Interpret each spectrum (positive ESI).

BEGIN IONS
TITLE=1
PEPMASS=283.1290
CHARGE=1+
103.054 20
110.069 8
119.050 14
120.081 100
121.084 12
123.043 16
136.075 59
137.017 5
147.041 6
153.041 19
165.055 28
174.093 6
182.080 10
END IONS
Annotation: C13H19N2O5+; most likely C13H18N2O5 as [M+H]+. No structure assigned. Class: Carboxylic acids and derivatives. Retention 74 s.
Possible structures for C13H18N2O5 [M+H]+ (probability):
- Thr-Tyr, CC(O)C(N)C(=O)NC(Cc1ccc(O)cc1)C(=O)O (11%)
- other (89%)
Annotated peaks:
- m/z 103.054 C8H7+
- m/z 119.050 C8H7O+
- m/z 120.081 C8H10N+
- m/z 123.043 C7H7O2+
- m/z 136.075 C8H10NO+
- m/z 165.055 C9H9O3+

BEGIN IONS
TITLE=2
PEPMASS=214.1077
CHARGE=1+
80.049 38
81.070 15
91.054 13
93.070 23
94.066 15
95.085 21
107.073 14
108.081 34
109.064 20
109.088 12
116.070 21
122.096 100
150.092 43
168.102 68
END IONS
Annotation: Level 3: C10H15NO4 | [M+H]+ | kainic acid or isomer | CC(=C)C1CNC(C(=O)O)C1CC(=O)O. Compound class: Organic acids and derivatives / Carboxylic acids and derivatives. Retention 86 s.
Annotated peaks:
- m/z 80.049 C5H6N+
- m/z 81.070 C6H9+
- m/z 91.054 C7H7+
- m/z 93.070 C7H9+
- m/z 94.066 C6H8N+
- m/z 95.085 C7H11+
- m/z 107.073 C7H9N+•
- m/z 108.081 C7H10N+
- m/z 109.064 C7H9O+
- m/z 122.096 C8H12N+ (C2H4O4 lost)
- m/z 150.092 C9H12NO+ (CH2O2 + H2O lost)
- m/z 168.102 C9H14NO2+ (CH2O2 lost)

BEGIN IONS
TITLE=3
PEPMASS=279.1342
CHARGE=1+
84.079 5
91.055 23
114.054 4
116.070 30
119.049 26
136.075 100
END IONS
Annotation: [M+H]+ of C14H18N2O4: tyrosyl-proline, NC(Cc1ccc(O)cc1)C(=O)N1CCCC1C(=O)O, or an isomer much like it. Class: Carboxylic acids and derivatives. Retention 120 s.
Possible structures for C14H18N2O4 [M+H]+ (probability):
- tyrosyl-proline, NC(Cc1ccc(O)cc1)C(=O)N1CCCC1C(=O)O (95%)
- other (5%)
Annotated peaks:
- m/z 91.055 C7H7+
- m/z 116.070 C5H10NO2+
- m/z 119.049 C8H7O+
- m/z 136.075 C8H10NO+

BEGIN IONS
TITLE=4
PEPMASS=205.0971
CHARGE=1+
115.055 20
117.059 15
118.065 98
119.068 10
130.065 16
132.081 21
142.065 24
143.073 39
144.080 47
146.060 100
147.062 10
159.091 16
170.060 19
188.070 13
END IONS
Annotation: [M+H]+, C11H12N2O2, OC(=O)C(N)Cc1c[nH]c2ccccc12, Tryptophan [level 2]. (Organoheterocyclic compounds / Indoles and derivatives). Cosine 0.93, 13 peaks. Retention 150 s.
Annotated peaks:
- m/z 118.065 C8H8N+ from *c1c[nH]c2ccccc12
- m/z 130.065 C9H8N+ indolylmethyl (quinolinium)
- m/z 132.081 C9H10N+ from *Cc1c[nH]c2ccccc12
- m/z 142.065 C10H8N+ (CH5NO2 lost)
- m/z 143.073 C10H9N+•
- m/z 144.080 C10H10N+ (CH3NO2 lost)
- m/z 146.060 C9H8NO+ (C2H5NO lost)
- m/z 159.091 C10H11N2+ tryptophan immonium
- m/z 170.060 C11H8NO+ (H2O + NH3 lost)
- m/z 188.070 C11H10NO2+ (NH3 lost)

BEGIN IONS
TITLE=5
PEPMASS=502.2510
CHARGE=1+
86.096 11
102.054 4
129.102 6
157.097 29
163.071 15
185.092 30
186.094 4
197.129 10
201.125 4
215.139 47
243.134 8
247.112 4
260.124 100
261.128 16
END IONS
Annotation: Composition C21H36N5O9+; not identified further. Class: Polypeptides. Retention 187 s.
Annotated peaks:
- m/z 86.096 C5H12N+
- m/z 102.054 C4H8NO2+
- m/z 129.102 C6H13N2O+
- m/z 157.097 C7H13N2O2+
- m/z 163.071 C5H11N2O4+
- m/z 185.092 C8H13N2O3+
- m/z 197.129 C10H17N2O2+
- m/z 215.139 C10H19N2O3+
- m/z 243.134 C11H19N2O4+
- m/z 247.112 C18H15O+
- m/z 260.124 C10H18N3O5+

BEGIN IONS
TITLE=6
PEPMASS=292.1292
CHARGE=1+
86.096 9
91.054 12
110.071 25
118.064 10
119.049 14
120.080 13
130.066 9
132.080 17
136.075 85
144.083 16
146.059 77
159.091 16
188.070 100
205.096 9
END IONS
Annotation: Composition C14H18N3O4+; not identified further. Class: Carboxylic acids and derivatives. Retention 196 s.
Possible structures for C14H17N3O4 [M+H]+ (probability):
- NC(CO)C(=O)NC(Cc1c[nH]c2ccccc12)C(=O)O (30%)
- Trp-Ser, NC(Cc1c[nH]c2ccccc12)C(=O)NC(CO)C(=O)O (3%)
- other (67%)
Annotated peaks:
- m/z 86.096 C5H12N+
- m/z 91.054 C7H7+
- m/z 110.071 C5H8N3+
- m/z 118.064 C8H8N+
- m/z 119.049 C8H7O+
- m/z 120.080 C8H10N+
- m/z 132.080 C9H10N+
- m/z 136.075 C8H10NO+
- m/z 146.059 C9H8NO+
- m/z 159.091 C10H11N2+
- m/z 188.070 C11H10NO2+
- m/z 205.096 C11H13N2O2+ (C3H5NO2 lost)

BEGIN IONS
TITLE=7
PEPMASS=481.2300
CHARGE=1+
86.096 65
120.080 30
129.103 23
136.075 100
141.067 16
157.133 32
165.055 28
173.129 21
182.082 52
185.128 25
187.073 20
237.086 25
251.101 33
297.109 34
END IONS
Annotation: C22H33N4O8+; most likely C22H32N4O8 as [M+H]+. No structure assigned. Class: Polypeptides. Retention 202 s.
Possible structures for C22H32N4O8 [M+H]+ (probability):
- CC(C)CC(N)C(=O)NC(C)C(=O)NC(CC(=O)O)C(=O)NC(Cc1ccc(O)cc1)C(=O)O (in silico) (8%)
- CCC(C)C(N)C(=O)NC(C)C(=O)NC(CC(=O)O)C(=O)NC(Cc1ccc(O)cc1)C(=O)O (in silico) (3%)
- other (89%)
Annotated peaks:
- m/z 86.096 C5H12N+
- m/z 120.080 C8H10N+
- m/z 129.103 C6H13N2O+
- m/z 136.075 C8H10NO+
- m/z 157.133 C8H17N2O+
- m/z 165.055 C9H9O3+
- m/z 173.129 C8H17N2O2+
- m/z 182.082 C9H12NO3+
- m/z 185.128 C9H17N2O2+
- m/z 187.073 C10H9N3O+•
- m/z 237.086 C11H13N2O4+

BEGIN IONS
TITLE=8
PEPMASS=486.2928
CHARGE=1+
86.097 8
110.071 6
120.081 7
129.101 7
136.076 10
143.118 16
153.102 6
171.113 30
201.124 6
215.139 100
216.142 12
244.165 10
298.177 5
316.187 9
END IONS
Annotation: C22H40N5O7+; most likely C22H39N5O7 as [M+H]+. No structure assigned. Retention 205 s.
Annotated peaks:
- m/z 86.097 C5H12N+
- m/z 110.071 C5H8N3+
- m/z 120.081 C8H10N+
- m/z 136.076 C8H10NO+
- m/z 143.118 C7H15N2O+
- m/z 153.102 C8H13N2O+
- m/z 171.113 C8H15N2O2+
- m/z 201.124 C9H17N2O3+
- m/z 215.139 C10H19N2O3+
- m/z 244.165 C11H22N3O3+
- m/z 298.177 C14H24N3O4+
- m/z 316.187 C14H26N3O5+

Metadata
Source: Kyphosus
MS platform: maXis
Preparation in this study: Digesta homogenized in 50% MeOH/H2O (1:20 w/v), extracted at 4 C, dried, reconstituted with sulfadimethoxine internal standard. Kinetex polar C18 column, water/acetonitrile with 0.1% formic acid, Bruker maXis HD qToF, ESI positive, DDA.
Run details: gut section: hindgut 3; extract: 50% MeOH/H2O; method: polar C18, ESI positive, DDA, maXis HD; material: gut digesta
Dataset: Fishgut Samples from Kona June 2019
